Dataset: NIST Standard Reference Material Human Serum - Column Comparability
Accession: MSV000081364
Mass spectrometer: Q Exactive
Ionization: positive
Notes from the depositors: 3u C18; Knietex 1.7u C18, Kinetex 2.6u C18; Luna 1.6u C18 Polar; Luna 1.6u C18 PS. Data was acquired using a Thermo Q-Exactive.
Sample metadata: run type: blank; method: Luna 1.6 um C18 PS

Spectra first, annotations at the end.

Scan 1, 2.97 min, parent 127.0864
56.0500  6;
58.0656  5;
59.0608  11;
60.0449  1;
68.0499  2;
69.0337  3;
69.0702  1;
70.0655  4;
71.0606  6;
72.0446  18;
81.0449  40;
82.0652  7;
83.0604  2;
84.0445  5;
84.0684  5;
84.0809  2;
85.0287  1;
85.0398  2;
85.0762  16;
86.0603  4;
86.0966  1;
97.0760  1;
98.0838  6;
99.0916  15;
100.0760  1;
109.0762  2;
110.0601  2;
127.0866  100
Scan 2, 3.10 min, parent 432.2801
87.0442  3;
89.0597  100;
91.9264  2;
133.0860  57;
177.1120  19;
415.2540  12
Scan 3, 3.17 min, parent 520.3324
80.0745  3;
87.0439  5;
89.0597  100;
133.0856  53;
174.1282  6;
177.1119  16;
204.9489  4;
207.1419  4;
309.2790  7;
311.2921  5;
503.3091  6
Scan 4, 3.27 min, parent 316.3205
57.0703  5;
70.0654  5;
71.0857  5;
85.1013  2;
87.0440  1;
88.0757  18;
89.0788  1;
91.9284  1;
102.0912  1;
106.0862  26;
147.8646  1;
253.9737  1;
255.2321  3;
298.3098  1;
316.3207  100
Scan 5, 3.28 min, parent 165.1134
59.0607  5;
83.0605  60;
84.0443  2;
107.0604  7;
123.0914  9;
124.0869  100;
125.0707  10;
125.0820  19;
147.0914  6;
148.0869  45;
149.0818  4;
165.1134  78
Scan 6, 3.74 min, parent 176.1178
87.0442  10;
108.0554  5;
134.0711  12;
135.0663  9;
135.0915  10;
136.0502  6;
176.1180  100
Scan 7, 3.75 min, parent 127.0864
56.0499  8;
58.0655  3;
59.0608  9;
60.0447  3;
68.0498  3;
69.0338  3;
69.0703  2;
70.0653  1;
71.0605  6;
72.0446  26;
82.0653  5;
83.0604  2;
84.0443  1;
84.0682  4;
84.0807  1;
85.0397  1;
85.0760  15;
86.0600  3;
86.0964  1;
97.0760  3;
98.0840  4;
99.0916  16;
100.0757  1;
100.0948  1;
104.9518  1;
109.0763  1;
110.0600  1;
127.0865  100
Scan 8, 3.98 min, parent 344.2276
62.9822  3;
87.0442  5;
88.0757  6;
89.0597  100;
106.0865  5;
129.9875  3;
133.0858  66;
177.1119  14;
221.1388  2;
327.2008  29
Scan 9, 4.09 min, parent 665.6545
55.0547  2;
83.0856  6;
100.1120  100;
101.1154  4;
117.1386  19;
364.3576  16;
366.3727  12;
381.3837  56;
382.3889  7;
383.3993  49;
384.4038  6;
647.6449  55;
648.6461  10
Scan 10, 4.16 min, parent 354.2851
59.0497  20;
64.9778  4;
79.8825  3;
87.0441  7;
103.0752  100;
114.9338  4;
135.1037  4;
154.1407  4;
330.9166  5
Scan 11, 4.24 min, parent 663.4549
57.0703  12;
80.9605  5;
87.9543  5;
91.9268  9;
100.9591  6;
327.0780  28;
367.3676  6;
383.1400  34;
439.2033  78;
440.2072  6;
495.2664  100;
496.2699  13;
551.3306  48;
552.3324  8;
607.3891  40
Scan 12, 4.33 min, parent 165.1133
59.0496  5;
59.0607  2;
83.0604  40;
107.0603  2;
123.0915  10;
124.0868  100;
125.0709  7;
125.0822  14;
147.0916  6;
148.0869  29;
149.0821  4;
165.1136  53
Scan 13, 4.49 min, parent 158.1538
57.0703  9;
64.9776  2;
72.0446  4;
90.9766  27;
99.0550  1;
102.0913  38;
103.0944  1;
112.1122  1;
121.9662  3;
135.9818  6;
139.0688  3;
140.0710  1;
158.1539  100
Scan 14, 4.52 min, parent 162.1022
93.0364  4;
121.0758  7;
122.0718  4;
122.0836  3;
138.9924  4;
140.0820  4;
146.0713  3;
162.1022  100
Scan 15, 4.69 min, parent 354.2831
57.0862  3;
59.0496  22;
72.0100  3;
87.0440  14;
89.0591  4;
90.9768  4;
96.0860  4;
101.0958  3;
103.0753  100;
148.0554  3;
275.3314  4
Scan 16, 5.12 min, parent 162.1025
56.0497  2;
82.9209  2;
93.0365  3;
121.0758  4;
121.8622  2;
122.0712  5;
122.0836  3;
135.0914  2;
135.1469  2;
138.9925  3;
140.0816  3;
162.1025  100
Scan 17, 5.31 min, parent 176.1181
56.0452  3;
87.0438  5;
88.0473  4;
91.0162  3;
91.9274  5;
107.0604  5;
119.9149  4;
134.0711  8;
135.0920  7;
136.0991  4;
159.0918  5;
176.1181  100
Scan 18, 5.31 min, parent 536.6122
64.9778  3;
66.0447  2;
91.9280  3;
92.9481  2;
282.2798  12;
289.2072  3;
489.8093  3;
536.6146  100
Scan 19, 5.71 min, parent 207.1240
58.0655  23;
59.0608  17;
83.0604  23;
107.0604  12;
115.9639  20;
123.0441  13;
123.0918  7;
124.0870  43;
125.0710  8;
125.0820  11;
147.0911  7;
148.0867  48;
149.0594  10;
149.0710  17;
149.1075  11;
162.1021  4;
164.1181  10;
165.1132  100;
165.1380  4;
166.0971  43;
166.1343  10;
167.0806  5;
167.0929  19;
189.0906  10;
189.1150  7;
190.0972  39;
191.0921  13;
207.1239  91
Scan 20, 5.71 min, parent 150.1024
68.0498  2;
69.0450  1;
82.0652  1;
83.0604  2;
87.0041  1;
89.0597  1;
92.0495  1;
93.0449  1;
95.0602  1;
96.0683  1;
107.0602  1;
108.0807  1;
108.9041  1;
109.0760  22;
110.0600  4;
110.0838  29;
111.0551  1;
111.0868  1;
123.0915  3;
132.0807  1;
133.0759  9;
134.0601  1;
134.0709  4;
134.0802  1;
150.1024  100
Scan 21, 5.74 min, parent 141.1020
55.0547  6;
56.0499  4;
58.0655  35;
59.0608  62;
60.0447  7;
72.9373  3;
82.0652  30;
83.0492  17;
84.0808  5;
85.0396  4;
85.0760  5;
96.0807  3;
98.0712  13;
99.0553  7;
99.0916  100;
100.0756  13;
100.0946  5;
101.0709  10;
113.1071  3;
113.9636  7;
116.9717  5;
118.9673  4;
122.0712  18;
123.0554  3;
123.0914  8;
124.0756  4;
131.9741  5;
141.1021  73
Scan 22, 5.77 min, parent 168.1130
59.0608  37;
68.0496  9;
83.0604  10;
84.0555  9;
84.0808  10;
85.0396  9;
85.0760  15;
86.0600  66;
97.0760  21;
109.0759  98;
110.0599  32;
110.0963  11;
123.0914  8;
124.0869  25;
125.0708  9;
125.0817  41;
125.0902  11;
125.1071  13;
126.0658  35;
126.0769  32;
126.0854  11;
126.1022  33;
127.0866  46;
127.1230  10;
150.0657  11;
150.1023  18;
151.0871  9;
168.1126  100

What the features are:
1 (127.0864): Likely formula C6H10N2O ([M+H]+, ion C6H11N2O+).
Possible structures for C6H10N2O [M+H]+ (probability): CC1=NN(C=O)C(C)C1 (in silico) 0.10 | not listed 0.90
2 (432.2801): Nonaethylene glycol, OCCOCCOCCOCCOCCOCCOCCOCCOCCO or a close isomer (C18H38O10, [M+NH4]+). Likely class: Organooxygen compounds.
Possible structures for C18H38O10 [M+NH4]+ (probability): Nonaethylene glycol, OCCOCCOCCOCCOCCOCCOCCOCCOCCO 0.44 | not listed 0.56
3 (520.3324): Neutral losses: H3N (ammonia) to 503.3091. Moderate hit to undecaethylene glycol, OCCOCCOCCOCCOCCOCCOCCOCCOCCOCCOCCO; C22H46O12 as [M+NH4]+. The formula is firmer than the structure. Class: Organic oxygen compounds > Organooxygen compounds.
4 (316.3205): Ion formula C19H42NO2+; adduct and structure open.
5 (165.1134): Ion formula C8H13N4+; adduct and structure open.
6 (176.1178): Fragments: 135.0915 C8H11N2+, 134.0711 C7H8N3+, 108.0554 C5H6N3+. Ion formula C10H14N3+; adduct and structure open.
7 (127.0864): Assigned ions: 99.0916 C5H11N2+, 85.0760 C4H9N2+, 72.0446 C3H6NO+, 59.0608 C2H7N2+. Ion formula C6H11N2O+; adduct and structure open.
8 (344.2276): heptaethylene glycol, OCCOCCOCCOCCOCCOCCOCCO or a close isomer (C14H30O8, [M+NH4]+). Likely class: Organooxygen compounds.
Possible structures for C14H30O8 [M+NH4]+ (probability): heptaethylene glycol, OCCOCCOCCOCCOCCOCCOCCO 0.48 | not listed 0.52
9 (665.6545): Fragments: 647.6449 C42H83N2O2+, 381.3837 C24H49N2O+, 100.1120 C6H14N+. Likely formula C42H84N2O3 ([M+H]+, ion C42H85N2O3+). Likely class: Fatty Acyls.
Possible structures for C42H84N2O3 [M+H]+ (probability): CCCCCCCCCCCCCCCCCC(=O)NCCCCCCNC(=O)CCCCCCCCCCC(O)CCCCCC (in silico) 0.18 | CCCCCCCCCCCCCCCCCC(=O)NCCCCCCNC(=O)CC(O)CCCCCCCCCCCCCCC (in silico) 0.03 | not listed 0.79
10 (354.2851): Peaks explained: 103.0752 C5H11O2+, 87.0441 C4H7O2+, 59.0497 C3H7O+. Likely formula C17H36O6 ([M+NH4]+, ion C17H40NO6+). Likely class: Organooxygen compounds.
Possible structures for C17H36O6 [M+NH4]+ (probability): CCCCOCCOCCOCOCCOCCOCCCC 0.24 | not listed 0.76
11 (663.4549): Fragment formulas: 495.2664 C30H40O4P+, 439.2033 C26H32O4P+. Level 3: C42H63O4P | [M+H]+ | Tris(2,4-di-tert-butylphenyl)phosphate or isomer | CC(C)(C)c1ccc(OP(=O)(Oc2ccc(C(C)(C)C)cc2C(C)(C)C)Oc2ccc(C(C)(C)C)cc2C(C)(C)C)c(C(C)(C)C)c1. (Organic acids and derivatives / Organic phosphoric acids and derivatives)
12 (165.1133): Ion formula C8H13N4+; adduct and structure open.
13 (158.1538): Peaks explained: 102.0913 C5H12NO+, 72.0446 C3H6NO+, 57.0703 C4H9+. Likely formula C9H19NO ([M+H]+, ion C9H20NO+).
14 (162.1022): Ion formula C9H12N3+; adduct and structure open.
15 (354.2831): Fragment formulas: 103.0753 C5H11O2+, 87.0440 C4H7O2+, 59.0496 C3H7O+. Likely formula C17H36O6 ([M+NH4]+, ion C17H40NO6+). Likely class: Organooxygen compounds.
Possible structures for C17H36O6 [M+NH4]+ (probability): CCCCOCCOCCOCOCCOCCOCCCC 0.24 | not listed 0.76
16 (162.1025): Ion formula C9H12N3+; adduct and structure open.
17 (176.1181): Ion formula C10H14N3+; adduct and structure open.
18 (536.6122): Not annotated.
19 (207.1240): Main product ions: 166.0971 C8H12N3O+, 165.1132 C8H13N4+, 148.0867 C8H10N3+, 124.0870 C6H10N3+. Ion formula C10H15N4O+; adduct and structure open.
20 (150.1024): Ion formula C8H12N3+; adduct and structure open.
21 (141.1020): Ion formula C7H13N2O+; adduct and structure open.
22 (168.1130): Ion formula C8H14N3O+; adduct and structure open.
